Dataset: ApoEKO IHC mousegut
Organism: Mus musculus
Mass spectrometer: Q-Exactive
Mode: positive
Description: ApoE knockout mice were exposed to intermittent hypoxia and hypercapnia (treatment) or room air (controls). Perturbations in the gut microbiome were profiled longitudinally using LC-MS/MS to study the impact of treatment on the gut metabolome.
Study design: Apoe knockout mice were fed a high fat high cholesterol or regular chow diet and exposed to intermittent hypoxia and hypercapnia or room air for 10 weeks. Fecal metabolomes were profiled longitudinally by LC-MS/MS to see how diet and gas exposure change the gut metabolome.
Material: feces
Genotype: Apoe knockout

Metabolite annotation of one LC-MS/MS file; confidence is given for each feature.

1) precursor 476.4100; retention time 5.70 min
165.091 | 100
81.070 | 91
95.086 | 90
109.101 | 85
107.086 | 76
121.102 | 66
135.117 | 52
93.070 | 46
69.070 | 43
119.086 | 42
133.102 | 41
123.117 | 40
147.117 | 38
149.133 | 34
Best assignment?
C30H54NO3+; most likely C30H50O3 as [M+NH4]+. No structure assigned. Likely class: Prenol lipids. Confidence 0.95.
Peaks: 69.070: C5H9+; 81.070: C6H9+; 93.070: C7H9+; 95.086: C7H11+; 107.086: C8H11+; 109.101: C8H13+; 119.086: C9H11+; 123.117: C9H15+; 133.102: C10H13+; 135.117: C10H15+; 147.117: C11H15+; 149.133: C11H17+; 165.091: C10H13O2+

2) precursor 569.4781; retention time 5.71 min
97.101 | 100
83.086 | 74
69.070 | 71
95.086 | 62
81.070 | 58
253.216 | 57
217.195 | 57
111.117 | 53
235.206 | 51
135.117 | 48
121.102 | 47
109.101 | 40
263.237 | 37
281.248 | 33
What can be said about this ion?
Tentative composition C34H65O6+. Confidence 0.85.
Peaks: 69.070: C5H9+; 81.070: C6H9+; 83.086: C6H11+; 95.086: C7H11+; 97.101: C7H13+; 109.101: C8H13+; 111.117: C8H15+; 135.117: C10H15+; 217.195: C16H25+; 235.206: C16H27O+; 253.216: C16H29O2+; 263.237: C18H31O+; 281.248: C18H33O2+

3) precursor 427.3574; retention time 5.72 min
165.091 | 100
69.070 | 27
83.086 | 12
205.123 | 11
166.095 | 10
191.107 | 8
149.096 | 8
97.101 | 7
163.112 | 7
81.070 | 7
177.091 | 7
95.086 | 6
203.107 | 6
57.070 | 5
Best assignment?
The ion is C29H47O2+. Confidence 0.99.
Peaks: 57.070: C4H9+; 69.070: C5H9+; 81.070: C6H9+; 83.086: C6H11+; 95.086: C7H11+; 97.101: C7H13+; 149.096: C10H13O+; 163.112: C11H15O+; 165.091: C10H13O2+; 177.091: C11H13O2+; 191.107: C12H15O2+; 203.107: C13H15O2+; 205.123: C13H17O2+

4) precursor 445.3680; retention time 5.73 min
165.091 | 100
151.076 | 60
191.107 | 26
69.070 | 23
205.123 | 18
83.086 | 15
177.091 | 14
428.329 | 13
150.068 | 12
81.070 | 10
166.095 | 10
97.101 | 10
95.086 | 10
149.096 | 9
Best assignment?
Tentative composition C29H49O3+. Likely class: Prenol lipids. Confidence 0.78.
Peaks: 69.070: C5H9+; 81.070: C6H9+; 83.086: C6H11+; 95.086: C7H11+; 97.101: C7H13+; 149.096: C10H13O+; 150.068: C9H10O2+•; 151.076: C9H11O2+; 165.091: C10H13O2+; 177.091: C11H13O2+; 191.107: C12H15O2+; 205.123: C13H17O2+

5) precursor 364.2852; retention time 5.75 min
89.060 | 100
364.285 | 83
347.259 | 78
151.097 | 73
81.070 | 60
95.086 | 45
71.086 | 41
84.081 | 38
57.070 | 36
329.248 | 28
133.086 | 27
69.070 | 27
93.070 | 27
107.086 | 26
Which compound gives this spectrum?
The ion is C22H38NO3+. Confidence 0.99.
Peaks: 57.070: C4H9+; 69.070: C5H9+; 71.086: C5H11+; 81.070: C6H9+; 84.081: C5H10N+; 93.070: C7H9+; 95.086: C7H11+; 107.086: C8H11+; 329.248: C22H33O2+ loss of H2O + NH3; 347.259: C22H35O3+ loss of NH3; 364.285: C22H38NO3+ precursor

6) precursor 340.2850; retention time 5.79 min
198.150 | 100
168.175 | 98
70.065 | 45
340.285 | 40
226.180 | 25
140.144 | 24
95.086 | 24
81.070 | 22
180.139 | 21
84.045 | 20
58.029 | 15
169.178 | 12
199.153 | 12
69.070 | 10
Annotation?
The ion is C20H38NO3+. Confidence 0.99.
Peaks: 58.029: C2H4NO+; 69.070: C5H9+; 70.065: C4H8N+; 81.070: C6H9+; 84.045: C4H6NO+; 95.086: C7H11+; 140.144: C9H18N+; 168.175: C11H22N+; 180.139: C11H18NO+; 198.150: C11H20NO2+; 226.180: C13H24NO2+; 340.285: C20H38NO3+ precursor

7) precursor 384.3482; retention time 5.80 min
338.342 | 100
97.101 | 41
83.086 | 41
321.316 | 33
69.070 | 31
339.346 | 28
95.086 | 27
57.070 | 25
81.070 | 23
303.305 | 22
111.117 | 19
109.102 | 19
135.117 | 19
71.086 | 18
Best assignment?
C23H46NO3+; most likely C23H45NO3 as [M+H]+. No structure assigned. Confidence 0.95.
Candidates for C23H45NO3 [M+H]+, with the chance of each: 23-amino-23-oxotricosanoic acid, NC(=O)CCCCCCCCCCCCCCCCCCCCCC(=O)O: 0.14; other: 0.86
Peaks: 57.070: C4H9+; 69.070: C5H9+; 71.086: C5H11+; 81.070: C6H9+; 83.086: C6H11+; 95.086: C7H11+; 97.101: C7H13+; 109.102: C8H13+; 111.117: C8H15+; 135.117: C10H15+; 303.305: C22H39+ loss of CH7NO3; 321.316: C22H41O+ loss of CH5NO2; 338.342: C22H44NO+ loss of CH2O2

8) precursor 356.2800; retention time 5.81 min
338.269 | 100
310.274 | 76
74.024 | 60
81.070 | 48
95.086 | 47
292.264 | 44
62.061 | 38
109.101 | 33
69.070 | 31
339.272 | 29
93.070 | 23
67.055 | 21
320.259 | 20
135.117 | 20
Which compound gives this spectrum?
C20H38NO4+; most likely C20H37NO4 as [M+H]+. No structure assigned. Confidence 0.96.
Peaks: 62.061: C2H8NO+; 67.055: C5H7+; 69.070: C5H9+; 74.024: C2H4NO2+; 81.070: C6H9+; 93.070: C7H9+; 95.086: C7H11+; 109.101: C8H13+; 135.117: C10H15+; 292.264: C19H34NO+ loss of CH2O2 + H2O; 310.274: C19H36NO2+ loss of CH2O2; 320.259: C20H34NO2+ loss of 2 H2O; 338.269: C20H36NO3+ loss of H2O

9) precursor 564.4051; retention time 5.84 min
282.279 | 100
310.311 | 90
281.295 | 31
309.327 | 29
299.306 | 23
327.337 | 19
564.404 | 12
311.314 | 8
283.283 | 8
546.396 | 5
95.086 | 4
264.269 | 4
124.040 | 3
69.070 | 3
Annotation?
Unassigned.

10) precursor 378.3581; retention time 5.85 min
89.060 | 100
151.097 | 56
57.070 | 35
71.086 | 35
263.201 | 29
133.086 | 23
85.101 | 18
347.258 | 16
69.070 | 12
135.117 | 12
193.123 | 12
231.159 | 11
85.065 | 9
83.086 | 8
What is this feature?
C21H48NO4+; most likely C21H44O4 as [M+NH4]+. No structure assigned. Likely class: Organooxygen compounds. Confidence 0.98.
Candidates for C21H44O4 [M+NH4]+, with the chance of each: 2-[2-(2-pentadecoxyethoxy)ethoxy]ethanol, CCCCCCCCCCCCCCCOCCOCCOCCO: 0.48; other: 0.52
Peaks: 57.070: C4H9+; 69.070: C5H9+; 71.086: C5H11+; 83.086: C6H11+; 85.065: C5H9O+; 85.101: C6H13+; 135.117: C10H15+; 151.097: C6H15O4+

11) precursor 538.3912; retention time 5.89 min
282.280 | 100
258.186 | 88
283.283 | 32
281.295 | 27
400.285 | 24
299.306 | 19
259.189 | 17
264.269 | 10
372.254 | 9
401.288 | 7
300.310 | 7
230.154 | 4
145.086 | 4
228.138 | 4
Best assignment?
Unassigned.

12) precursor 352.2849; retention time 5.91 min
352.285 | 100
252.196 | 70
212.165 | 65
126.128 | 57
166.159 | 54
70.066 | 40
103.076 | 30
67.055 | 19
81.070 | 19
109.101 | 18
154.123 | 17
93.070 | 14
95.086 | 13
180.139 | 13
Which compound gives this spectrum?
The ion is C21H38NO3+. Confidence 0.98.
Peaks: 67.055: C5H7+; 70.066: C4H8N+; 81.070: C6H9+; 93.070: C7H9+; 95.086: C7H11+; 103.076: C5H11O2+; 109.101: C8H13+; 126.128: C8H16N+; 154.123: C9H16NO+; 166.159: C11H20N+; 180.139: C11H18NO+; 212.165: C12H22NO2+; 252.196: C15H26NO2+; 352.285: C21H38NO3+ precursor
